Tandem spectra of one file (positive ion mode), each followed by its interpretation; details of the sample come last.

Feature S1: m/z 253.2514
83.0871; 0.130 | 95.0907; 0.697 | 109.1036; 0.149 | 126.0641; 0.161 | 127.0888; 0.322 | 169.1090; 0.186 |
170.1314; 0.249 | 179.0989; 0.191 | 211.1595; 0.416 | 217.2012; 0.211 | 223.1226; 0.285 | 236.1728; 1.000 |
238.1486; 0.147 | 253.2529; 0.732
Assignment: Unassigned. RT 191 s.

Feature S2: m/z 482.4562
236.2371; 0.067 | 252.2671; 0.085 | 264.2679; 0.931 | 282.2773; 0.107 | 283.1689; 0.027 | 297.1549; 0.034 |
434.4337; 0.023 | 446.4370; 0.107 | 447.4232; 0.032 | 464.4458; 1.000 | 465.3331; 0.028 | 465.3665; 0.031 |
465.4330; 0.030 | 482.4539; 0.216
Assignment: Fragment formulas: 464.4458 C30H58NO2+, 446.4370 C30H56NO+, 264.2679 C18H34N+, 252.2671 C17H34N+, 236.2371 C16H30N+. Cer 18:1;O2/12:0, C30H59NO3, [M+H]+; ceramide by its class-specific fragments. Double-bond positions are not determined. RT 329 s.

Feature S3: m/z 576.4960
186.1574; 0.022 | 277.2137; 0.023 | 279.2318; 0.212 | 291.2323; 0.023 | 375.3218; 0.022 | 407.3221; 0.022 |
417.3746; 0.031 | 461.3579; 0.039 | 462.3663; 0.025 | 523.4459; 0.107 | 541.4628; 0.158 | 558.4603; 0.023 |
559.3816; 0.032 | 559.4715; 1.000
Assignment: C36H66NO4+; most likely C36H62O4 as [M+NH4]+. No structure assigned. RT 226 s.

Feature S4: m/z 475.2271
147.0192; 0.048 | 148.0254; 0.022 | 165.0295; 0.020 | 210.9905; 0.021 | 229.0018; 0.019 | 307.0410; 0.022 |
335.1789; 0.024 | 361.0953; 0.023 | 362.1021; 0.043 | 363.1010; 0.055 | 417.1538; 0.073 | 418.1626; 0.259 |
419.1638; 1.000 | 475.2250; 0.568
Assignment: No confident match or formula. RT 273 s.

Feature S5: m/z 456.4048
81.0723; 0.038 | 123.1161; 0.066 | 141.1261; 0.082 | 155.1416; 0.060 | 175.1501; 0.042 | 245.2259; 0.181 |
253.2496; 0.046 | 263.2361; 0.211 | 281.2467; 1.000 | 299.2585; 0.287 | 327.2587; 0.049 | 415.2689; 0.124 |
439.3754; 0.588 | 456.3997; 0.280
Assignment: C27H54NO4+; most likely C27H50O4 as [M+NH4]+. No structure assigned. RT 248 s.

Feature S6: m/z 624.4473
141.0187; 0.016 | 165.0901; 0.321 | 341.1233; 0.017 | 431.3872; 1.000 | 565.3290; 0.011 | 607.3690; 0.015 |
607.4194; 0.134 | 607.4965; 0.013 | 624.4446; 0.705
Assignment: Fragments: 431.3872 C29H51O2+, 165.0901 C10H13O2+. C35H62NO8+; most likely C35H58O8 as [M+NH4]+. No structure assigned. RT 187 s.
Candidates for C35H58O8 [M+NH4]+, with the chance of each: Cc1c(C)c2c(c(C)c1OC1OC(C(=O)O)C(O)C(O)C1O)CCC(C)(CCCC(C)CCCC(C)CCCC(C)C)O2 (in silico), p=0.23; something else, p=0.77

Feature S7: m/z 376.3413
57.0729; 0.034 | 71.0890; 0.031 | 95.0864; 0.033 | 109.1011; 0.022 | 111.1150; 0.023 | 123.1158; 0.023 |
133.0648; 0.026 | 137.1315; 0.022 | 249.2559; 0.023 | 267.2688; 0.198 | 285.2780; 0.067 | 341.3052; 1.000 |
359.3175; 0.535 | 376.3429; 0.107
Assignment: C21H46NO4+; most likely C21H42O4 as [M+NH4]+. No structure assigned. RT 222 s.

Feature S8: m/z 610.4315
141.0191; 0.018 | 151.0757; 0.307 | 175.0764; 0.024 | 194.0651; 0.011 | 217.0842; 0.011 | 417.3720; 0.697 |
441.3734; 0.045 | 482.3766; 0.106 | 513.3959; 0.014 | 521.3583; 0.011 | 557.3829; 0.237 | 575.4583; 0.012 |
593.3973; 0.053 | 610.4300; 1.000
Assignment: Fragment formulas: 557.3829 C34H53O6+, 441.3734 C30H49O2+, 417.3720 C28H49O2+, 151.0757 C9H11O2+. C34H60NO8+; most likely C34H56O8 as [M+NH4]+. No structure assigned. RT 177 s.
Candidates for C34H56O8 [M+NH4]+, with the chance of each: Cc1c(OC2OC(C(=O)O)C(O)C(O)C2O)cc2c(c1C)OC(C)(CCCC(C)CCCC(C)CCCC(C)C)CC2 (in silico), p=0.19; something else, p=0.81

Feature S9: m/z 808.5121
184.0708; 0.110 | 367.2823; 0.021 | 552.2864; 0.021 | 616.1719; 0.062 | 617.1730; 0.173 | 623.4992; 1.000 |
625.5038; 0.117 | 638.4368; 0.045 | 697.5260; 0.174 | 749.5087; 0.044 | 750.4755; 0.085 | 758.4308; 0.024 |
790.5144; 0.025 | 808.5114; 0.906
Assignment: Main product ions: 750.4755 C41H69NO9P+, 638.4368 C32H65NO9P+. [M+H]+ of PS 38:6, C44H74NO10P (rule-based lipid annotation). RT 312 s.

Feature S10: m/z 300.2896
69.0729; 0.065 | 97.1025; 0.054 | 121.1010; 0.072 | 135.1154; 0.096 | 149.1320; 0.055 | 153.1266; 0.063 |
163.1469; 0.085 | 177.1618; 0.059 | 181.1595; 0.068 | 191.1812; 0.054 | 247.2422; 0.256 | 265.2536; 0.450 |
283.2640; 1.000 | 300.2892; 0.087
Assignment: Fragment formulas: 283.2640 C18H35O2+, 265.2536 C18H33O+, 247.2422 C18H31+. Composition C18H38NO2+; not identified further. RT 183 s.

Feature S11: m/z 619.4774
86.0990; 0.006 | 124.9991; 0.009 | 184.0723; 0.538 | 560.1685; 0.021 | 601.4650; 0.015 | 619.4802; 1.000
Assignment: sphingomyelin; SM 28:1;O2; C33H67N2O6P; [M+H]+. RT 217 s.

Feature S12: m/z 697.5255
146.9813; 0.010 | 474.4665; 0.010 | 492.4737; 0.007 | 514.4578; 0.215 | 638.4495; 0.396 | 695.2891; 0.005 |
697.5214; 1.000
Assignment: Lipid SM 32:1;O2 (C37H75N2O6P, [M+Na]+); chains and positions are not fixed. RT 311 s.

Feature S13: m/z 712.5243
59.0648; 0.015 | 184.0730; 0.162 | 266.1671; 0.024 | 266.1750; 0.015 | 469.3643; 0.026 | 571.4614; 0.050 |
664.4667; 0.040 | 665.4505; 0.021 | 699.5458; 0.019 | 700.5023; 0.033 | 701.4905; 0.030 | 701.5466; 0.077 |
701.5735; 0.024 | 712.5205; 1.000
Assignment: Assigned ions: 664.4667 C38H67NO6P+, 469.3643 C24H54O6P+, 266.1750 C15H24NO3+, 184.0730 C5H15NO4P+. Lipid: PC O-32:4 (C40H74NO7P, [M+H]+). RT 327 s.

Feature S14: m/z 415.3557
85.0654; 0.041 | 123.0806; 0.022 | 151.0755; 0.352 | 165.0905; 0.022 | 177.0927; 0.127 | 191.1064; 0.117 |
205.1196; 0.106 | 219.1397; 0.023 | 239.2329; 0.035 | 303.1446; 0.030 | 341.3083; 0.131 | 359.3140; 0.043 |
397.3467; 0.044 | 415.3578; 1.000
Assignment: Main product ions: 397.3467 C28H45O+, 191.1064 C12H15O2+, 151.0755 C9H11O2+, 85.0654 C5H9O+. Composition C28H47O2+; not identified further. RT 301 s.
Candidates for C28H46O2 [M+H]+, with the chance of each: CC(C)=CCCC(C)CCCC(C)CCCC1(C)CCc2cc(O)c(C)c(C)c2O1, p=0.19; CC(C)=CCCC(C)CCCC(C)CCCC1(C)CCc2c(C)c(O)cc(C)c2O1, p=0.12; something else, p=0.69

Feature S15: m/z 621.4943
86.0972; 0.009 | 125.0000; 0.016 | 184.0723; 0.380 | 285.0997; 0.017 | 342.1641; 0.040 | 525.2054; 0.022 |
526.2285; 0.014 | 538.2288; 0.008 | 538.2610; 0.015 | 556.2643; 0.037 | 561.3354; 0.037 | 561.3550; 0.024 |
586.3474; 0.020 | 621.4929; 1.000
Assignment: Peaks explained: 184.0723 C5H15NO4P+, 125.0000 C2H6O4P+. Lipid: SM 28:0;O2 (C33H69N2O6P, [M+H]+). RT 237 s.

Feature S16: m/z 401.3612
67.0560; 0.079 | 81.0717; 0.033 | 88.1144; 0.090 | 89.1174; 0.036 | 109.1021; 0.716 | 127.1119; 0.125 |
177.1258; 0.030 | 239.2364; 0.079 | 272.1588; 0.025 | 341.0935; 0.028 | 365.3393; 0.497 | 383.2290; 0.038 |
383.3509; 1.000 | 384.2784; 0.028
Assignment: Assigned ions: 383.3509 C24H47O3+, 365.3393 C24H45O2+, 127.1119 C8H15O+, 109.1021 C8H13+. C24H49O4+; most likely C24H48O4 as [M+H]+. No structure assigned. RT 218 s.

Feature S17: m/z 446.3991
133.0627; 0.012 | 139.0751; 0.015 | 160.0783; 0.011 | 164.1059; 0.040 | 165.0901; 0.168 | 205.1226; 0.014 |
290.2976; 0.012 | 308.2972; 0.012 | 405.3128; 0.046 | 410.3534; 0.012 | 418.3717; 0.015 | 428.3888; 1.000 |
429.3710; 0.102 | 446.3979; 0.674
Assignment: Peaks explained: 429.3710 C29H49O2+, 428.3888 C29H50NO+, 165.0901 C10H13O2+. C29H52NO2+ fits the precursor and fragments; [M+H]+ of C29H51NO2. Structure not assigned. RT 303 s.

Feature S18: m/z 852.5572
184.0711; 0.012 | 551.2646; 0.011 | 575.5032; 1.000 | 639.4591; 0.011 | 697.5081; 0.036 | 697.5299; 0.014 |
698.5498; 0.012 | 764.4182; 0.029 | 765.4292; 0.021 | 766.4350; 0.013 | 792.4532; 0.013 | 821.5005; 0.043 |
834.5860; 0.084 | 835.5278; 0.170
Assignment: Fragments are those of a phosphatidylinositol. Mass fits PI 34:2, C43H79O13P, as [M+NH4]+. RT 315 s.

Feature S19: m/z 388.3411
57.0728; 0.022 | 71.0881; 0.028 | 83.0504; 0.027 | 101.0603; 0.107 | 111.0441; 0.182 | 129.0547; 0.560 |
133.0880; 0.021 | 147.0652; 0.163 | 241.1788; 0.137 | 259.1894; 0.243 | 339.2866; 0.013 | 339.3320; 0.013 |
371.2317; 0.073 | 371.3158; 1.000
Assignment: Composition C22H46NO4+; not identified further. RT 251 s.

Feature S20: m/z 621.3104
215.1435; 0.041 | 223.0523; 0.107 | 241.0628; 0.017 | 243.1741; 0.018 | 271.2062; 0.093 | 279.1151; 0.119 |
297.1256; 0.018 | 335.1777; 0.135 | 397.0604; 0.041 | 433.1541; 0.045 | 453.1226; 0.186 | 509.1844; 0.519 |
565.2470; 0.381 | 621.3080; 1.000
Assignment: C33H51O7P2+; most likely C33H50O7P2 as [M+H]+. No structure assigned. RT 278 s.
Candidates for C33H50O7P2 [M+H]+, with the chance of each: CC(C)(C)c1ccc(OP2OCC3(CO2)COP(=O)(Oc2ccc(C(C)(C)C)cc2C(C)(C)C)OC3)c(C(C)(C)C)c1, p=0.30; CC(C)(C)c1ccc(OP2(=O)OCC3(CO2)COP(=O)(c2ccc(C(C)(C)C)cc2C(C)(C)C)OC3)c(C(C)(C)C)c1 (in silico), p=0.04; something else, p=0.66

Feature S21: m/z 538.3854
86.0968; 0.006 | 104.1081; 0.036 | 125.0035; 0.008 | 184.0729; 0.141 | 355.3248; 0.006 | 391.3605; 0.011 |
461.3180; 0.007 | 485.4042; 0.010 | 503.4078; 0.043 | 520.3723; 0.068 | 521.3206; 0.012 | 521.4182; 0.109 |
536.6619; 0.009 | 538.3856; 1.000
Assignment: Lipid: LPC 19:0 (C27H56NO7P, [M+H]+). RT 176 s.

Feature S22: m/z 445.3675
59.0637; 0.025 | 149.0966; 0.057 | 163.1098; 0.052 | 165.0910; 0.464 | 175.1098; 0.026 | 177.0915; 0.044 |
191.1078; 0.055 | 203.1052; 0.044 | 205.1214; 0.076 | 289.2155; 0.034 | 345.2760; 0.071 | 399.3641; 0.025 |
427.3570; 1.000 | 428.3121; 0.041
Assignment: Composition C29H49O3+; not identified further. Likely class: Prenol lipids. RT 244 s.

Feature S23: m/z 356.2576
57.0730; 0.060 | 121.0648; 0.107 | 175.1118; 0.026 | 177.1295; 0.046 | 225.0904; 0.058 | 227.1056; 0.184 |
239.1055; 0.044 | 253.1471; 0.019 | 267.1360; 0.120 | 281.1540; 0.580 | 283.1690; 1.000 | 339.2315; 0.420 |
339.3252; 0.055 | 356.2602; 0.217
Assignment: Fragments: 339.2315 C23H31O2+, 283.1690 C19H23O2+. Composition C23H34NO2+; not identified further. RT 195 s.

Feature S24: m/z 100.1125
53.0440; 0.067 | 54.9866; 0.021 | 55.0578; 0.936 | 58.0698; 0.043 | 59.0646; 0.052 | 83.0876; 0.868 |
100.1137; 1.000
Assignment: No confident match or formula. RT 176 s.

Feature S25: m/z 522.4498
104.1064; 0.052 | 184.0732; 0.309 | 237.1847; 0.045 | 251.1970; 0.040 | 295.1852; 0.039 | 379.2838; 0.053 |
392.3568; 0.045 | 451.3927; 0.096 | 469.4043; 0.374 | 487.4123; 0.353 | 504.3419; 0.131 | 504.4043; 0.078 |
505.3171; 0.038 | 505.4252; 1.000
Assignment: Formula only (level 4): ion C32H60NO4+; adduct uncertain. RT 174 s.

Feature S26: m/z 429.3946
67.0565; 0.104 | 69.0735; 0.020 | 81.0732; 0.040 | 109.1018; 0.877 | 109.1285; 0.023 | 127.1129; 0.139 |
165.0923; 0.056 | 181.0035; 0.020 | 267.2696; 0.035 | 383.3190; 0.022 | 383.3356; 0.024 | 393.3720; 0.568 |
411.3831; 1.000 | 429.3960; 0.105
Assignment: C26H53O4+; most likely C26H52O4 as [M+H]+. No structure assigned. RT 274 s.

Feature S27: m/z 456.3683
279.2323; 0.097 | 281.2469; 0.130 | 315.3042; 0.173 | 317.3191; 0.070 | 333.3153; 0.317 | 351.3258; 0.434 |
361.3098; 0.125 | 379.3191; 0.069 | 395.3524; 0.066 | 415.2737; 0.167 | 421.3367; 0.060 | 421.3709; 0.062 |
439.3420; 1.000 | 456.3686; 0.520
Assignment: C26H50NO5+; most likely C26H46O5 as [M+NH4]+. No structure assigned. RT 240 s.
Candidates for C26H46O5 [M+NH4]+, with the chance of each: CCCCCCCCCCCCCCCCCC=C1CC(CO)(COC(C)=O)OC1=O, p=0.46; something else, p=0.54

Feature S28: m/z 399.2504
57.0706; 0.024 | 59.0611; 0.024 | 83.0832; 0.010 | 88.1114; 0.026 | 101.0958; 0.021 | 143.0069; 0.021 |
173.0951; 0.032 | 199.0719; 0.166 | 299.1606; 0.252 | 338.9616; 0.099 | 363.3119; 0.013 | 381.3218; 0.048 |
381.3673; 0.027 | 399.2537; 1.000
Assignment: Peaks explained: 299.1606 C12H28O6P+, 199.0719 C6H16O5P+, 173.0951 C12H13O+. [M+H]+ of C18H39O7P: Tri(butoxyethyl)phosphate, CCCCOCCOP(=O)(OCCOCCCC)OCCOCCCC, or an isomer much like it. RT 207 s.
Candidates for C18H39O7P [M+H]+, with the chance of each: Tri(butoxyethyl)phosphate, CCCCOCCOP(=O)(OCCOCCCC)OCCOCCCC, p=0.47; something else, p=0.53

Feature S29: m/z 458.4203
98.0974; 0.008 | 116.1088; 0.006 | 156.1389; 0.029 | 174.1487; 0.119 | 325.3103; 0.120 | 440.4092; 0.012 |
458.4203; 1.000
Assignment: C27H56NO4+; most likely C27H55NO4 as [M+H]+. No structure assigned. Likely class: Fatty Acyls. RT 298 s.
Candidates for C27H55NO4 [M+H]+, with the chance of each: CCCCCCCCCCCCCCCCCC(=O)OC(C)CN(CC(C)O)CC(C)O (in silico), p=0.10; something else, p=0.90

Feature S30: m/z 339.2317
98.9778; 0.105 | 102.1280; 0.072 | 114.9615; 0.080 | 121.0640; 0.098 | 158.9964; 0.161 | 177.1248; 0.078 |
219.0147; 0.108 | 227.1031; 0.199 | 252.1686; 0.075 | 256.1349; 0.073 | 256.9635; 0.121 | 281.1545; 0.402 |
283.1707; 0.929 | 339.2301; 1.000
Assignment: Composition C23H31O2+; not identified further. Another ion of the same compound would help confirm this. RT 194 s.

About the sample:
Organism or sample type: Homo sapiens
Material: postmortem serum
Method: positive mode
Clinical group: Sudden Infant Death Syndrome
Dataset: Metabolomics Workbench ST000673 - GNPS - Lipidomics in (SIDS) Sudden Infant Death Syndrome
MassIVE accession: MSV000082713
